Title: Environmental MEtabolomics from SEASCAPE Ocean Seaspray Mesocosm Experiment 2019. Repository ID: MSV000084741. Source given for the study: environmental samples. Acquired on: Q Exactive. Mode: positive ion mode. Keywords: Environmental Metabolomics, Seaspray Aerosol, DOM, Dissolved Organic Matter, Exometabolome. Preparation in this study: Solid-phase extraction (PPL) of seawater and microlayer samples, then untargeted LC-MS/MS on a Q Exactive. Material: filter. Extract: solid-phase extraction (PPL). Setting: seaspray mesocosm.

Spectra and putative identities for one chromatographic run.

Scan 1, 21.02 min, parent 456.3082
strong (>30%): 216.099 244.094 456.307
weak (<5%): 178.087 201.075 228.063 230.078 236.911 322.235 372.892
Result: The ion is C26H43NNaO4+. This ion alone may not settle the call. Estimated probability 0.98.
Fragment ions: 216.099 C11H15NNaO2+ | 230.078 C11H13NNaO3+ | 244.094 C12H15NNaO3+ | 456.307 C26H43NNaO4+ (precursor)

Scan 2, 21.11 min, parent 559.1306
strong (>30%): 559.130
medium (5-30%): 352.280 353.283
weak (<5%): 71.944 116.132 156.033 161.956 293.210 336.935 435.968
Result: Not annotated.

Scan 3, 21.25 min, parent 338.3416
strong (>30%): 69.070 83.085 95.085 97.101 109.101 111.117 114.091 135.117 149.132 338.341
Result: FA 22:1 amide, C22H43NO, [M+H]+ (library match).
Fragment ions: 69.070 C5H9+ | 83.085 C6H11+ | 95.085 C7H11+ | 97.101 C7H13+ | 109.101 C8H13+ | 111.117 C8H15+ | 114.091 C6H12NO+ | 135.117 C10H15+ | 149.132 C11H17+ | 338.341 C22H44NO+ (precursor)

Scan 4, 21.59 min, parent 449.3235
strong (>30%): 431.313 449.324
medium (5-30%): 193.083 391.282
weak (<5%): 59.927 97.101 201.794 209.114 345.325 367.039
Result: Likely formula C25H46O5 ([M+Na]+, ion C25H46NaO5+). Estimated probability 0.97.
Fragment ions: 193.083 C9H14NaO3+ | 209.114 C10H18NaO3+ | 391.282 C22H40NaO4+ (loss of C3H6O) | 431.313 C25H44NaO4+ (loss of H2O) | 449.324 C25H46NaO5+ (precursor)

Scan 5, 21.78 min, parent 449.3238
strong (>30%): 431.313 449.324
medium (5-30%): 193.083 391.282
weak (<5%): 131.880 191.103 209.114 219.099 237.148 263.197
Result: Likely formula C25H46O5 ([M+Na]+, ion C25H46NaO5+). Estimated probability 0.96.
Fragment ions: 193.083 C9H14NaO3+ | 209.114 C10H18NaO3+ | 219.099 C11H16NaO3+ | 237.148 C14H21O3+ | 391.282 C22H40NaO4+ (loss of C3H6O) | 431.313 C25H44NaO4+ (loss of H2O) | 449.324 C25H46NaO5+ (precursor)

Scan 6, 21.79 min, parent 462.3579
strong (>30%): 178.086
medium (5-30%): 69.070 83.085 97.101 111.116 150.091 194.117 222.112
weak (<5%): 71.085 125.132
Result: The ion is C28H48NO4+. Estimated probability 0.99.
Fragment ions: 69.070 C5H9+ | 83.085 C6H11+ | 97.101 C7H13+ | 111.116 C8H15+ | 150.091 C9H12NO+ | 178.086 C10H12NO2+ | 194.117 C11H16NO2+ | 222.112 C12H16NO3+

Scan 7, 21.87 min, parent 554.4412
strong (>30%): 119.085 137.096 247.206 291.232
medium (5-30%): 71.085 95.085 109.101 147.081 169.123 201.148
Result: Likely formula C32H56O6 ([M+NH4]+, ion C32H60NO6+). Estimated probability 0.85.
Fragment ions: 71.085 C5H11+ | 95.085 C7H11+ | 109.101 C8H13+ | 119.085 C9H11+ | 137.096 C9H13O+ | 147.081 C10H11O+ | 169.123 C10H17O2+ | 201.148 C11H21O3+ | 247.206 C17H27O+ | 291.232 C19H31O2+

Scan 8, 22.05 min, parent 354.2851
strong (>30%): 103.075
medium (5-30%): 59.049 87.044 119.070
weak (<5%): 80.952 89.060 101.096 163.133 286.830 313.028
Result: Likely formula C17H36O6 ([M+NH4]+, ion C17H40NO6+). Estimated probability 0.93.
Structure candidates for C17H36O6 [M+NH4]+, most likely first: CCCCOCCOCCOCOCCOCCOCCCC: 0.42 | something else: 0.58
Fragment ions: 59.049 C3H7O+ | 87.044 C4H7O2+ | 101.096 C6H13O+ | 103.075 C5H11O2+ | 119.070 C5H11O3+ | 163.133 C8H19O3+

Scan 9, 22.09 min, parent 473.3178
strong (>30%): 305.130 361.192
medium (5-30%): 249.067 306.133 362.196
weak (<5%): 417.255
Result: Likely formula C29H45O3P ([M+H]+, ion C29H46O3P+). Estimated probability 0.94.
Structure candidates for C29H45O3P [M+H]+, most likely first: CC(C)(C)c1ccc(OP(C)(=O)Oc2ccc(C(C)(C)C)cc2C(C)(C)C)c(C(C)(C)C)c1: 0.25 | bis(2,4-ditert-butylphenyl) methyl phosphite, COP(Oc1ccc(C(C)(C)C)cc1C(C)(C)C)Oc1ccc(C(C)(C)C)cc1C(C)(C)C: 0.14 | Cc1cc(C(C)(C)C)c(OP(O)Oc2ccc(C(C)(C)C)cc2C(C)(C)C)c(C(C)(C)C)c1: 0.11 | something else: 0.50
Fragment ions: 249.067 C13H14O3P+ | 305.130 C17H22O3P+ | 361.192 C21H30O3P+

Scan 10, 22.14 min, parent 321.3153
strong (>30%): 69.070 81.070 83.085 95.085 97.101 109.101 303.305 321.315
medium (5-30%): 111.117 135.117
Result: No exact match. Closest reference: FA 18:1 ([M+H-H2O]+ 265.2526), shifted by +56.0626 (+C4H8). That gives C22H41O+. Most simply C4H8 more (longer chain), position undetermined.
Fragment ions: 69.070 C5H9+ | 81.070 C6H9+ | 83.085 C6H11+ | 95.085 C7H11+ | 97.101 C7H13+ | 109.101 C8H13+ | 111.117 C8H15+ | 135.117 C10H15+ | 303.305 C22H39+ (loss of H2O) | 321.315 C22H41O+ (precursor)

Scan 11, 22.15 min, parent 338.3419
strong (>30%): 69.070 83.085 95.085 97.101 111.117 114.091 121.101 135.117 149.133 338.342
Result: [M+H]+ of FA 22:1 amide, C22H43NO; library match, given at the level the spectrum supports.
Fragment ions: 69.070 C5H9+ | 83.085 C6H11+ | 95.085 C7H11+ | 97.101 C7H13+ | 111.117 C8H15+ | 114.091 C6H12NO+ | 121.101 C9H13+ | 135.117 C10H15+ | 149.133 C11H17+ | 338.342 C22H44NO+ (precursor)

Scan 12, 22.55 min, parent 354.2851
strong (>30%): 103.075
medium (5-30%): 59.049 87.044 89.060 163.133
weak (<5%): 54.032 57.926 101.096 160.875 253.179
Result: Likely formula C17H36O6 ([M+NH4]+, ion C17H40NO6+). Likely class: Organooxygen compounds. Estimated probability 0.92.
Structure candidates for C17H36O6 [M+NH4]+, most likely first: CCCCOCCOCCOCOCCOCCOCCCC: 0.42 | something else: 0.58
Fragment ions: 59.049 C3H7O+ | 87.044 C4H7O2+ | 89.060 C4H9O2+ | 101.096 C6H13O+ | 103.075 C5H11O2+ | 163.133 C8H19O3+

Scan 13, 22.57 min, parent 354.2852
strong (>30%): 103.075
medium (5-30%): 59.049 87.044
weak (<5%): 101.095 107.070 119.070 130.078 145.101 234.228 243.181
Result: Likely formula C17H36O6 ([M+NH4]+, ion C17H40NO6+). Estimated probability 0.92.
Structure candidates for C17H36O6 [M+NH4]+, most likely first: CCCCOCCOCCOCOCCOCCOCCCC: 0.42 | something else: 0.58
Fragment ions: 59.049 C3H7O+ | 87.044 C4H7O2+ | 103.075 C5H11O2+ | 119.070 C5H11O3+

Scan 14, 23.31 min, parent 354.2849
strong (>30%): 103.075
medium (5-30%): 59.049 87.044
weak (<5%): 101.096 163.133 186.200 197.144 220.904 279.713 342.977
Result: Likely formula C17H36O6 ([M+NH4]+, ion C17H40NO6+). Estimated probability 0.92.
Structure candidates for C17H36O6 [M+NH4]+, most likely first: CCCCOCCOCCOCOCCOCCOCCCC: 0.42 | something else: 0.58
Fragment ions: 59.049 C3H7O+ | 87.044 C4H7O2+ | 103.075 C5H11O2+

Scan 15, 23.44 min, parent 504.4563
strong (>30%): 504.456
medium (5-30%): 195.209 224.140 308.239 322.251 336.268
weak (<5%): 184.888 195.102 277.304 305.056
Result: Not annotated.

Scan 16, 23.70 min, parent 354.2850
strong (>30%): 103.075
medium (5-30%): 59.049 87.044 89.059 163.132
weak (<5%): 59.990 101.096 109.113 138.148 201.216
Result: Likely formula C17H36O6 ([M+NH4]+, ion C17H40NO6+). Estimated probability 0.91.
Structure candidates for C17H36O6 [M+NH4]+, most likely first: CCCCOCCOCCOCOCCOCCOCCCC: 0.42 | something else: 0.58
Fragment ions: 59.049 C3H7O+ | 87.044 C4H7O2+ | 89.059 C4H9O2+ | 101.096 C6H13O+ | 103.075 C5H11O2+ | 163.132 C8H19O3+

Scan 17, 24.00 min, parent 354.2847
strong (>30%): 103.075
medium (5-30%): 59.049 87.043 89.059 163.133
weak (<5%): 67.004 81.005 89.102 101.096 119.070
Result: Likely formula C17H36O6 ([M+NH4]+, ion C17H40NO6+). Likely class: Organooxygen compounds. Estimated probability 0.91.
Structure candidates for C17H36O6 [M+NH4]+, most likely first: CCCCOCCOCCOCOCCOCCOCCCC: 0.42 | something else: 0.58
Fragment ions: 59.049 C3H7O+ | 87.043 C4H7O2+ | 89.059 C4H9O2+ | 101.096 C6H13O+ | 103.075 C5H11O2+ | 119.070 C5H11O3+ | 163.133 C8H19O3+

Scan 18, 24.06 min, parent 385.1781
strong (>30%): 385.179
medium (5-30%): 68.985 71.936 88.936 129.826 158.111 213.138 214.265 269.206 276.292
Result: Unassigned.

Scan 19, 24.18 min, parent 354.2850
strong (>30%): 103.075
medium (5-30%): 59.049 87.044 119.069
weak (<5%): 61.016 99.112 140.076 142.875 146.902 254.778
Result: Likely formula C17H36O6 ([M+NH4]+, ion C17H40NO6+). Estimated probability 0.91.
Structure candidates for C17H36O6 [M+NH4]+, most likely first: CCCCOCCOCCOCOCCOCCOCCCC: 0.42 | something else: 0.58
Fragment ions: 59.049 C3H7O+ | 87.044 C4H7O2+ | 103.075 C5H11O2+ | 119.069 C5H11O3+

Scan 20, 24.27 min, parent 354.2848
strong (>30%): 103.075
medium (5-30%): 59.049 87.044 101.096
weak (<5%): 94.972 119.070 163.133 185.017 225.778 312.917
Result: Likely formula C17H36O6 ([M+NH4]+, ion C17H40NO6+). Estimated probability 0.90.
Structure candidates for C17H36O6 [M+NH4]+, most likely first: CCCCOCCOCCOCOCCOCCOCCCC: 0.42 | something else: 0.58
Fragment ions: 59.049 C3H7O+ | 87.044 C4H7O2+ | 101.096 C6H13O+ | 103.075 C5H11O2+ | 119.070 C5H11O3+

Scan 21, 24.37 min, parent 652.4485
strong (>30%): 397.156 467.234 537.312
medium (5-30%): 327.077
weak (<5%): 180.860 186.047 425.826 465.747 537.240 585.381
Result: Unknown.

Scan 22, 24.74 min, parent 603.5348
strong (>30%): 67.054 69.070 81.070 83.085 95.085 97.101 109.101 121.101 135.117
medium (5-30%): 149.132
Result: Likely formula C39H72O5 ([M+H-H2O]+, ion C39H71O4+). Estimated probability 0.91.
Fragment ions: 67.054 C5H7+ | 69.070 C5H9+ | 81.070 C6H9+ | 83.085 C6H11+ | 95.085 C7H11+ | 97.101 C7H13+ | 109.101 C8H13+ | 121.101 C9H13+ | 135.117 C10H15+ | 149.132 C11H17+

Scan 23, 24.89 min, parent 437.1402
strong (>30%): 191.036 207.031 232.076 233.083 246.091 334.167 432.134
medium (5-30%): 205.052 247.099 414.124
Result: No confident match or formula.

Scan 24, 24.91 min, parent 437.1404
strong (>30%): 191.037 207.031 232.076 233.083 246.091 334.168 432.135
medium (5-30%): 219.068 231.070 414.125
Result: Unknown.

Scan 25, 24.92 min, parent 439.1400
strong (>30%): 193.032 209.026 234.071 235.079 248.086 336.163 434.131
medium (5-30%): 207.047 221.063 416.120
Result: No confident match or formula.

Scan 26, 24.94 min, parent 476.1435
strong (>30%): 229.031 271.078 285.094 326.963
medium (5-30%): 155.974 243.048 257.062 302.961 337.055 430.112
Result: Unknown.

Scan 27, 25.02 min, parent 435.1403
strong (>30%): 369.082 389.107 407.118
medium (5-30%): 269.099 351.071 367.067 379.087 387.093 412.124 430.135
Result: No annotation.

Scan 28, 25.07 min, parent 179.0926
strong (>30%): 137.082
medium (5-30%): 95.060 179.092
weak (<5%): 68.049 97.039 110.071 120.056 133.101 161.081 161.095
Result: The ion is C8H11N4O+. Estimated probability 1.00.
Fragment ions: 95.060 C5H7N2+ (loss of C3H4N2O) | 137.082 C6H9N4+ (loss of C2H2O) | 179.092 C8H11N4O+ (precursor)

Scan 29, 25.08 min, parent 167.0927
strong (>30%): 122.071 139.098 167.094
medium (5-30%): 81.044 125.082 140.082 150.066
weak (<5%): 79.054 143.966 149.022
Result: The ion is C7H11N4O+. Likely class: Diazines. Estimated probability 0.99.
Fragment ions: 81.044 C4H5N2+ (loss of C3H6N2O) | 122.071 C6H8N3+ (loss of CH3NO) | 125.082 C5H9N4+ (loss of C2H2O) | 139.098 C6H11N4+ (loss of CO) | 140.082 C6H10N3O+ (loss of HCN) | 150.066 C7H8N3O+ (loss of NH3) | 167.094 C7H11N4O+ (precursor)

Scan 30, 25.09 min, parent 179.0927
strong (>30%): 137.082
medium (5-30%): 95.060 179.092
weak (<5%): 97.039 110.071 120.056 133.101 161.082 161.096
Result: The ion is C8H11N4O+. Estimated probability 1.00.
Fragment ions: 95.060 C5H7N2+ (loss of C3H4N2O) | 137.082 C6H9N4+ (loss of C2H2O) | 179.092 C8H11N4O+ (precursor)

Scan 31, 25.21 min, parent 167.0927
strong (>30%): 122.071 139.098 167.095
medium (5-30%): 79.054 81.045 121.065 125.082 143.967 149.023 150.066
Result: The ion is C7H11N4O+. Estimated probability 0.93.
Fragment ions: 81.045 C4H5N2+ (loss of C3H6N2O) | 122.071 C6H8N3+ (loss of CH3NO) | 125.082 C5H9N4+ (loss of C2H2O) | 139.098 C6H11N4+ (loss of CO) | 150.066 C7H8N3O+ (loss of NH3)

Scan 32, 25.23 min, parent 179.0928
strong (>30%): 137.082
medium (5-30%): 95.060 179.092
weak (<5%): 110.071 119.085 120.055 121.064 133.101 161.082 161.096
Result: The ion is C8H11N4O+. Estimated probability 1.00.
Fragment ions: 95.060 C5H7N2+ (loss of C3H4N2O) | 137.082 C6H9N4+ (loss of C2H2O) | 179.092 C8H11N4O+ (precursor)

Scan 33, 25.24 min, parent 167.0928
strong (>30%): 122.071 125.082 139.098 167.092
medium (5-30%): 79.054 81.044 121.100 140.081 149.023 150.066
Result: The ion is C7H11N4O+. Estimated probability 0.93.
Fragment ions: 81.044 C4H5N2+ (loss of C3H6N2O) | 122.071 C6H8N3+ (loss of CH3NO) | 125.082 C5H9N4+ (loss of C2H2O) | 139.098 C6H11N4+ (loss of CO) | 140.081 C6H10N3O+ (loss of HCN) | 150.066 C7H8N3O+ (loss of NH3) | 167.092 C7H11N4O+ (precursor)

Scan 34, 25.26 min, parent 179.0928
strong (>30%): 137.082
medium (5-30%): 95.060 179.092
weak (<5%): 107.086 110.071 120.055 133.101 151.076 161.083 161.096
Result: The ion is C8H11N4O+. Estimated probability 1.00.
Fragment ions: 95.060 C5H7N2+ (loss of C3H4N2O) | 137.082 C6H9N4+ (loss of C2H2O) | 179.092 C8H11N4O+ (precursor)

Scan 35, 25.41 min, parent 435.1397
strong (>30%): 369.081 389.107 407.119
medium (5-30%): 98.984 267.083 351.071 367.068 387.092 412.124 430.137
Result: Unknown.

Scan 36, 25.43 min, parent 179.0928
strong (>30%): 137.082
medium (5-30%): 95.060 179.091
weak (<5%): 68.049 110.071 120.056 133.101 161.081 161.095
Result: The ion is C8H11N4O+. Estimated probability 1.00.
Fragment ions: 95.060 C5H7N2+ (loss of C3H4N2O) | 137.082 C6H9N4+ (loss of C2H2O) | 179.091 C8H11N4O+ (precursor)

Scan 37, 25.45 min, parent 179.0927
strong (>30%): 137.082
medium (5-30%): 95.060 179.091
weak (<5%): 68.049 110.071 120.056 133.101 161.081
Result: The ion is C8H11N4O+. Estimated probability 1.00.
Fragment ions: 95.060 C5H7N2+ (loss of C3H4N2O) | 137.082 C6H9N4+ (loss of C2H2O) | 179.091 C8H11N4O+ (precursor)

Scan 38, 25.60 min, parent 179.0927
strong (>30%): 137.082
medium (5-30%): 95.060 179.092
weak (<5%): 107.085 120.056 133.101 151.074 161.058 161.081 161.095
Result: The ion is C8H11N4O+. Estimated probability 1.00.
Fragment ions: 95.060 C5H7N2+ (loss of C3H4N2O) | 137.082 C6H9N4+ (loss of C2H2O) | 179.092 C8H11N4O+ (precursor)
